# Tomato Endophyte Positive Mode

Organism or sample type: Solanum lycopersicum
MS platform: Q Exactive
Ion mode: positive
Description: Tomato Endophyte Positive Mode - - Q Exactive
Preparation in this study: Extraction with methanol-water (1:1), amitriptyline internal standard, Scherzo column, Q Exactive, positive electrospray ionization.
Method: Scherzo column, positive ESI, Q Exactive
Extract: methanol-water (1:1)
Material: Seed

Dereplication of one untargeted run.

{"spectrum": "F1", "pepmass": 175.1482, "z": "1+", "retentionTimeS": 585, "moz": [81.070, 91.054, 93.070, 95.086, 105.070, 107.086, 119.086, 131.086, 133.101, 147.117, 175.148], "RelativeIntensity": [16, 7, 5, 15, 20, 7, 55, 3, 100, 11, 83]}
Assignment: The ion is C13H19+.
Peak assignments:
- 175.148 = precursor
- 147.117 = C11H15+
- 133.101 = C10H13+
- 119.086 = C9H11+
- 107.086 = C8H11+
- 105.070 = C8H9+
- 95.086 = C7H11+
- 93.070 = C7H9+
- 91.054 = C7H7+
- 81.070 = C6H9+
Structure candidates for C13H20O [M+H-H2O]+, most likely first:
- 2,5,5-trimethyl-1,3,6,7-tetrahydronaphthalen-2-ol, CC1(O)CC=C2C(=CCCC2(C)C)C1 (0.12)
- CC1=CC2=CC(O)CC(C)(C)C2CC1 (in silico) (0.03)
- none of these (0.85)

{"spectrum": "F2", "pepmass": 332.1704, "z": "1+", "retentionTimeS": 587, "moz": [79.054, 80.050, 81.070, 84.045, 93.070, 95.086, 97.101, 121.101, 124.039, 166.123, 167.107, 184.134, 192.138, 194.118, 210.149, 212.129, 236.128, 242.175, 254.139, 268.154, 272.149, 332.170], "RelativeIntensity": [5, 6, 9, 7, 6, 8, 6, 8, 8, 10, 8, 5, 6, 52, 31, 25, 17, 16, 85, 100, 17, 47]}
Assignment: The ion is C15H26NO7+. Class: Carboxylic acids and derivatives.
Peak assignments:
- 332.170 = precursor
- 272.149 = C13H22NO5+
- 268.154 = C14H22NO4+
- 254.139 = C13H20NO4+
- 242.175 = C13H24NO3+
- 236.128 = C13H18NO3+
- 212.129 = C11H18NO3+
- 210.149 = C12H20NO2+
- 194.118 = C11H16NO2+
- 192.138 = C12H18NO+
- 184.134 = C10H18NO2+
- 167.107 = C10H15O2+
- 166.123 = C10H16NO+
- 124.039 = C6H6NO2+
- 121.101 = C9H13+
- 97.101 = C7H13+
- 95.086 = C7H11+
- 93.070 = C7H9+
- 84.045 = C4H6NO+
- 81.070 = C6H9+
- 80.050 = C5H6N+
- 79.054 = C6H7+

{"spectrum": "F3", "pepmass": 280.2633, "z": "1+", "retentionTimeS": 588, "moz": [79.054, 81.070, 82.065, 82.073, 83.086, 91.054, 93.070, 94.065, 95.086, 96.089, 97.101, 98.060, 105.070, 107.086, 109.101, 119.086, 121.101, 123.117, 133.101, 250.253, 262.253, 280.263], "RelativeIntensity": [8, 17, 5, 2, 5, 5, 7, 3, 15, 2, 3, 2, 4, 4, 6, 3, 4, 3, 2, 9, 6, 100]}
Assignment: The ion is C18H34NO+.
Peak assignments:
- 280.263 = precursor
- 262.253 = C18H32N+
- 250.253 = C17H32N+
- 133.101 = C10H13+
- 123.117 = C9H15+
- 121.101 = C9H13+
- 119.086 = C9H11+
- 109.101 = C8H13+
- 107.086 = C8H11+
- 105.070 = C8H9+
- 98.060 = C5H8NO+
- 97.101 = C7H13+
- 95.086 = C7H11+
- 94.065 = C6H8N+
- 93.070 = C7H9+
- 91.054 = C7H7+
- 83.086 = C6H11+
- 82.065 = C5H8N+
- 81.070 = C6H9+
- 79.054 = C6H7+

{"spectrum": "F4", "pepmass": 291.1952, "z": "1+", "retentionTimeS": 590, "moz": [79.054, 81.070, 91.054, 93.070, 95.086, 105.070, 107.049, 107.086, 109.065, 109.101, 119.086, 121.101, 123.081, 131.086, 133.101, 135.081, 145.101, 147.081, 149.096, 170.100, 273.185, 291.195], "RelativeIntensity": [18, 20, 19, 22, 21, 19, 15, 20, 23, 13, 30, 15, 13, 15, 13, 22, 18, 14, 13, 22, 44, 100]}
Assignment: The ion is C18H27O3+.
Peak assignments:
- 291.195 = precursor
- 273.185 = C18H25O2+
- 149.096 = C10H13O+
- 147.081 = C10H11O+
- 145.101 = C11H13+
- 135.081 = C9H11O+
- 133.101 = C10H13+
- 131.086 = C10H11+
- 123.081 = C8H11O+
- 121.101 = C9H13+
- 119.086 = C9H11+
- 109.101 = C8H13+
- 109.065 = C7H9O+
- 107.086 = C8H11+
- 107.049 = C7H7O+
- 105.070 = C8H9+
- 95.086 = C7H11+
- 93.070 = C7H9+
- 91.054 = C7H7+
- 81.070 = C6H9+
- 79.054 = C6H7+

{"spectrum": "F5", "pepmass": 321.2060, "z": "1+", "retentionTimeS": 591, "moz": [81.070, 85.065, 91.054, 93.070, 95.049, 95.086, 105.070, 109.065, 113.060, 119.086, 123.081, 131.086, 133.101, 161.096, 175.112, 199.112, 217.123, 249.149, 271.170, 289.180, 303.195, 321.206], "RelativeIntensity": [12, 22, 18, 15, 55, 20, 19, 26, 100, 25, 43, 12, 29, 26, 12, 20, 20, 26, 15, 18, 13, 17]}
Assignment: Ion C19H29O4+, likely [M+H]+ of C19H28O4; structure open.
Peak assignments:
- 321.206 = precursor
- 303.195 = C19H27O3+
- 289.180 = C18H25O3+
- 271.170 = C18H23O2+
- 249.149 = C15H21O3+
- 217.123 = C14H17O2+
- 175.112 = C12H15O+
- 161.096 = C11H13O+
- 133.101 = C10H13+
- 131.086 = C10H11+
- 123.081 = C8H11O+
- 119.086 = C9H11+
- 113.060 = C6H9O2+
- 109.065 = C7H9O+
- 105.070 = C8H9+
- 95.086 = C7H11+
- 95.049 = C6H7O+
- 93.070 = C7H9+
- 91.054 = C7H7+
- 85.065 = C5H9O+
- 81.070 = C6H9+
